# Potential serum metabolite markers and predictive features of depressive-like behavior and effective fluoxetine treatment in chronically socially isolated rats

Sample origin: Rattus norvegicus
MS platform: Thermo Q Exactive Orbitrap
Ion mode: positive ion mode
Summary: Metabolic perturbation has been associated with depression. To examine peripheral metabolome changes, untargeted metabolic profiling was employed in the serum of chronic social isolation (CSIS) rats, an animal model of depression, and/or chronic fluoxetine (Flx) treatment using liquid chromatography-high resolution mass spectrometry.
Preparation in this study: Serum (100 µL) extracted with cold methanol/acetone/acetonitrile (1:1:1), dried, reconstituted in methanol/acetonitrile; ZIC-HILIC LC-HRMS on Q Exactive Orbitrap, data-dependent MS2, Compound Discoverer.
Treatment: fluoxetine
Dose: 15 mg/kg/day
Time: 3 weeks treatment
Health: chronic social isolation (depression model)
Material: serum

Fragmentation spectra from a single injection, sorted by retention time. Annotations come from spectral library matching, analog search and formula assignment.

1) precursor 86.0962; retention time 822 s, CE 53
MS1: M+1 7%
56.0500 281 C3H6N+ (C2H6 lost)
57.0578 144
58.0656 381 C3H8N+ (C2H4 lost)
69.0701 167 C5H9+ (NH3 lost)
71.0733 553
86.0968 999 C5H12N+ (precursor)
Assignment: Composition C5H12N+; not identified further.

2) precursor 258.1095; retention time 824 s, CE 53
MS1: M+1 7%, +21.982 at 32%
56.0501 191 C3H6N+
58.0655 108 C3H8N+
60.0813 341 C3H10N+
71.0733 556
86.0967 661 C5H12N+
87.0344 65
98.9846 659 H4O4P+
104.1073 999 C5H14NO+
125.0003 486 C2H6O4P+
184.0739 168 C5H15NO4P+ (C3H6O2 lost)
258.1101 334 C8H21NO6P+ (precursor)
Assignment: [M]+ of Glycero-3-phosphocholine (C8H21NO6P); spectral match. P(=O)(O)(OCC[N+](C)(C)C)OCC(O)CO

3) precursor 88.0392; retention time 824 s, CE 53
70.0290 62 C3H4NO+ (H2O lost)
70.0655 726
71.0131 999 C3H3O2+ (NH3 lost)
82.9243 41
88.0396 248 C3H6NO2+ (precursor)
Assignment: Composition C3H6NO2+; not identified further.

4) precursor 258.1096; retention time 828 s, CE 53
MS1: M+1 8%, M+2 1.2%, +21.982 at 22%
56.0500 79 C3H6N+
58.0657 93 C3H8N+
60.0812 338 C3H10N+
61.0846 134
62.9341 64
71.0732 310
72.0766 224
74.0410 66
78.0609 73
86.0966 306 C5H12N+
87.1000 394
98.9845 999 H4O4P+
104.1074 336 C5H14NO+
105.1107 654
125.0003 485 C2H6O4P+
126.0040 141
184.0752 90
185.0773 109
Assignment: Composition C8H21NO6P+; not identified further.

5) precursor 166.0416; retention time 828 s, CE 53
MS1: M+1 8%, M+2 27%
63.0232 75 C5H3+
71.8917 38
79.0545 53 C6H7+ (C3H2ClN lost)
84.9431 45
89.0388 362 C7H5+ (C2H4ClN lost)
90.0467 155 C7H6+•
98.9999 190 C5H4Cl+ (C4H5N lost)
103.0545 143 C8H7+ (CH2ClN lost)
120.0813 244
125.0158 999 C7H6Cl+ (C2H3N lost)
133.8866 43
Assignment: Composition C9H9ClN+; not identified further.

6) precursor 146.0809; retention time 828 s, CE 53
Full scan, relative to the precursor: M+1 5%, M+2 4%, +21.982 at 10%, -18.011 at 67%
55.0549 191 C4H7+ (C2H5NO3 lost)
64.9277 342
72.0812 999 C4H10N+ (C2H2O3 lost)
84.0809 374 C5H10N+ (CH2O3 lost)
112.1124 213
Assignment: Likely formula C6H11NO3 ([M+H]+, ion C6H12NO3+). Likely class: Carboxylic acids and derivatives.
Ranked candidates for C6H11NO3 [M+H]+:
  3-amino-4-methyl-2-oxopentanoic acid, CC(C)C(N)C(=O)C(=O)O, p=14%
  3-amino-2-oxohexanoic acid, CCCC(N)C(=O)C(=O)O, p=5%
  2-formamido-3-methylbutanoic acid, CC(C)C(NC=O)C(=O)O, p=3%
  not listed, p=78%

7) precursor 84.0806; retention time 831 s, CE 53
56.0500 913 C3H6N+ (C2H4 lost)
69.0582 154
84.0811 999 C5H10N+ (precursor)
Assignment: Composition C5H10N+; not identified further. May be an in-source fragment.

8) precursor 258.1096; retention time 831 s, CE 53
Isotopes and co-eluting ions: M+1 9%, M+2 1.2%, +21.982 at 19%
56.0500 105 C3H6N+
58.0655 157 C3H8N+
60.0812 462 C3H10N+
61.0845 88
71.0732 494
72.0766 145
86.0967 731 C5H12N+
88.1034 81
98.9845 736 H4O4P+
100.9888 527
104.1072 999 C5H14NO+
105.1108 197
106.1122 220
125.0003 245 C2H6O4P+
126.0032 73
127.0045 279
186.0772 91
Assignment: Level 3: C8H21NO6P | [M]+ | Glycero-3-phosphocholine or isomer | C[N+](C)(C)CCOP(=O)(O)OCC(O)CO

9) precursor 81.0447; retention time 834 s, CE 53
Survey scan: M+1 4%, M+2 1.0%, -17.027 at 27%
53.9979 121
54.0344 999 C3H4N+ (HCN lost)
78.0156 40
81.0449 438 C4H5N2+ (precursor)
Assignment: Composition C4H5N2+; not identified further.
Ranked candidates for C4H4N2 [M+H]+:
  Pyrimidine, c1cncnc1, p=8%
  Pyrazine, c1cnccn1, p=8%
  not listed, p=84%

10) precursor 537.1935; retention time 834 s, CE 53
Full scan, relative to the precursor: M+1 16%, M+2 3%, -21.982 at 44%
56.0500 131 C3H6N+
58.0657 102 C3H8N+
60.0812 444 C3H10N+
61.0846 122
71.0733 596
72.0765 195
86.0967 660 C5H12N+
87.1000 281
91.9510 80
104.1074 988 C5H14NO+
105.1049 87
105.1108 536
184.9691 70
189.8355 73
221.0195 999
222.0228 374
280.0934 214 C8H20NNaO6P+
281.0964 110 C7H18N2NaO8+
285.7270 69
Assignment: Composition C16H40N2NaO12P2+; not identified further.
Ranked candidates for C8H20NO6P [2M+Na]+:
  Glycero-3-phosphocholine, C[N+](C)(C)CCOP(=O)([O-])OCC(O)CO, p=30%
  not listed, p=70%

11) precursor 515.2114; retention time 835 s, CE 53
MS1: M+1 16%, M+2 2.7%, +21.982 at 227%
56.0500 73 C3H6N+
58.0657 37
59.0735 39
60.0813 446 C3H10N+
61.0846 107
71.0734 405
72.0766 140
86.0967 621 C5H12N+
87.0954 31
87.0999 217
91.9503 96
98.9845 808 H4O4P+
104.1073 999 C5H14NO+
105.1045 55
105.1108 398
125.0001 447 C2H6O4P+
126.0036 63
184.0741 151 C5H15NO4P+
185.0765 44
258.1117 48 C8H21NO6P+
259.1144 74 C7H19N2O8+
279.7701 40
291.1111 38
Assignment: Composition C16H41N2O12P2+; not identified further. Likely class: Glycerophospholipids.
Ranked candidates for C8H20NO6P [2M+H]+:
  Glycero-3-phosphocholine, C[N+](C)(C)CCOP(=O)([O-])OCC(O)CO, p=30%
  not listed, p=70%

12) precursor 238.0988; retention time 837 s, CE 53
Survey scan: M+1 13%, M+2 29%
67.0546 26 C5H7+
72.9374 21
89.0388 106 C7H5+
90.0467 26
95.0496 15
99.0000 44 C5H4Cl+
115.0546 93 C9H7+
116.0624 75
125.0157 999 C7H6Cl+ chlorobenzyl
128.0625 105 C10H8+•
129.0703 65 C10H9+
130.0780 16
141.0102 17 C7H6ClO+ (C6H11N lost)
141.0707 16 C11H9+ (C2H8ClNO lost)
145.0649 18
149.0154 19 C9H6Cl+ (C4H11NO lost)
151.0312 21 C9H8Cl+ (C4H9NO lost)
152.0265 30 C8H7ClN+ (C5H10O lost)
152.0629 18
153.0703 40
154.0783 21
163.0313 56 C10H8Cl+ (C3H9NO lost)
165.0108 37 C9H6ClO+ (C4H11N lost)
179.0627 79
189.0473 14
207.0579 45
220.0892 72
238.0999 172 C13H17ClNO+ (precursor)
Assignment: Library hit: Ketamine; C13H16ClNO; [M+H]+; CNC1(c2ccccc2Cl)CCCCC1=O. No standard was run, so an isomer is possible.

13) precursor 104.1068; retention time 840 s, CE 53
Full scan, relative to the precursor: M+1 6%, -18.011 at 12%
58.0656 227 C3H8N+ dimethyliminium
59.0733 27
60.0812 393 C3H10N+ protonated trimethylamine
104.1073 999 C5H14NO+ (precursor)
Assignment: [M]+ of C5H14NO: Choline, C[N+](C)(C)CCO. Likely class: Organonitrogen compounds.
Ranked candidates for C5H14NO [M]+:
  Choline, C[N+](C)(C)CCO, p=92%
  not listed, p=8%

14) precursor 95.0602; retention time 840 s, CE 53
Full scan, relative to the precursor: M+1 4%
54.0344 999 C3H4N+ (C2H3N lost)
55.0422 34
76.0060 17
95.0608 45 C5H7N2+ (precursor)
Assignment: Composition C5H7N2+; not identified further.

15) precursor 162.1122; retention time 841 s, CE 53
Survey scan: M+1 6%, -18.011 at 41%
58.0656 109 C3H8N+
60.0813 490 C3H10N+
62.9914 75
85.0286 232 C4H5O2+ (C3H11NO lost)
89.0314 79
102.0920 97 C5H12NO+ (C2H4O2 lost)
103.0394 413 C4H7O3+ (C3H9N lost)
130.9945 98
162.1130 999 C7H16NO3+ (precursor)
Assignment: Composition C7H16NO3+; not identified further. Likely class: Organonitrogen compounds.

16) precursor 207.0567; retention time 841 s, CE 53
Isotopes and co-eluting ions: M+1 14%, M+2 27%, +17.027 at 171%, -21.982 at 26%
67.0546 108 C5H7+
76.9743 79
87.0388 92
89.0389 118 C7H5+
95.0494 102 C6H7O+
98.9845 172
102.0466 98
103.0547 114 C8H7+
115.0549 189 C9H7+ (C3H5ClO lost)
120.0813 161
125.0156 999 C7H6Cl+ (C5H6O lost)
129.0706 81 C10H9+ (C2H3ClO lost)
138.9961 93
141.0099 121 C7H6ClO+ (C5H6 lost)
163.0312 155 C10H8Cl+ (C2H4O lost)
179.0625 128 C11H12Cl+ (CO lost)
207.0579 228 C12H12ClO+ (precursor)
Assignment: Formula only (level 4): ion C12H12ClO+; adduct uncertain.

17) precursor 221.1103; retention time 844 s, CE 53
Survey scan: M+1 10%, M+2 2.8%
58.0656 50 C3H8N+
62.0064 80 CH4NS+
71.9907 258 C2H2NS+
73.0109 95 C3H5S+
79.0543 85
83.8686 43
90.0374 437 C3H8NS+
103.0547 66 C8H7+
105.0704 179 C8H9+ (piece *c1c(C)cccc1C)
106.0655 95 C7H8N+
120.0809 62 C8H10N+ (piece *Nc1c(C)cccc1C)
147.0930 68 C9H11N2+ (C3H6S lost)
164.0533 129 C9H10NS+ (C3H7N lost)
186.1728 43
221.1114 999 C12H17N2S+ (precursor)
Assignment: C12H16N2S, seen as [M+H]+. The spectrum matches Xylazine, Cc1cccc(C)c1NC1=NCCCS1 (MSI level 2).

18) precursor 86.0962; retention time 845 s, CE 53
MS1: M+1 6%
56.0500 312 C3H6N+ (C2H6 lost)
57.0576 150
58.0656 323 C3H8N+ (C2H4 lost)
67.9871 96
69.0703 197 C5H9+ (NH3 lost)
71.0733 559
79.9129 98
86.0967 999 C5H12N+ (precursor)
Assignment: Composition C5H12N+; not identified further. May be an in-source fragment.

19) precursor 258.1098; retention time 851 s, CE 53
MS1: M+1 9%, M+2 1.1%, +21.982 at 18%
56.0499 81 C3H6N+
57.0532 36
58.0656 125 C3H8N+
59.0689 57
60.0813 258 C3H10N+
61.0846 225
71.0733 307
72.0765 273
86.0968 272 C5H12N+
87.1001 452
98.9845 999 H4O4P+
104.1072 440 C5H14NO+
105.1107 685
125.0002 504 C2H6O4P+
126.0036 194
139.0522 31
184.0744 95 C5H15NO4P+ (C3H6O2 lost)
185.0774 138
187.8323 30
Assignment: Composition C8H21NO6P+; not identified further. Likely class: Glycerophospholipids.

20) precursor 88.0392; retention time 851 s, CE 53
68.0499 73
70.0655 859
71.0131 999 C3H3O2+ (NH3 lost)
88.0396 199 C3H6NO2+ (precursor)
Assignment: Composition C3H6NO2+; not identified further.

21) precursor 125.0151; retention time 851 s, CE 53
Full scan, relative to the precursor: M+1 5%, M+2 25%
84.0447 290
89.0390 367 C7H5+ (HCl lost)
125.0155 999 C7H6Cl+ (precursor)
Assignment: Composition C7H6Cl+; not identified further. May be an in-source fragment.

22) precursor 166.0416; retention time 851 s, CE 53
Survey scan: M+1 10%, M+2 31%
54.0805 39
63.0233 49 C5H3+
89.0388 294 C7H5+ (C2H4ClN lost)
90.0468 95
98.9843 81
98.9999 173 C5H4Cl+ (C4H5N lost)
103.0546 105 C8H7+ (CH2ClN lost)
120.0812 194
125.0157 999 C7H6Cl+ (C2H3N lost)
Assignment: Composition C9H9ClN+; not identified further.
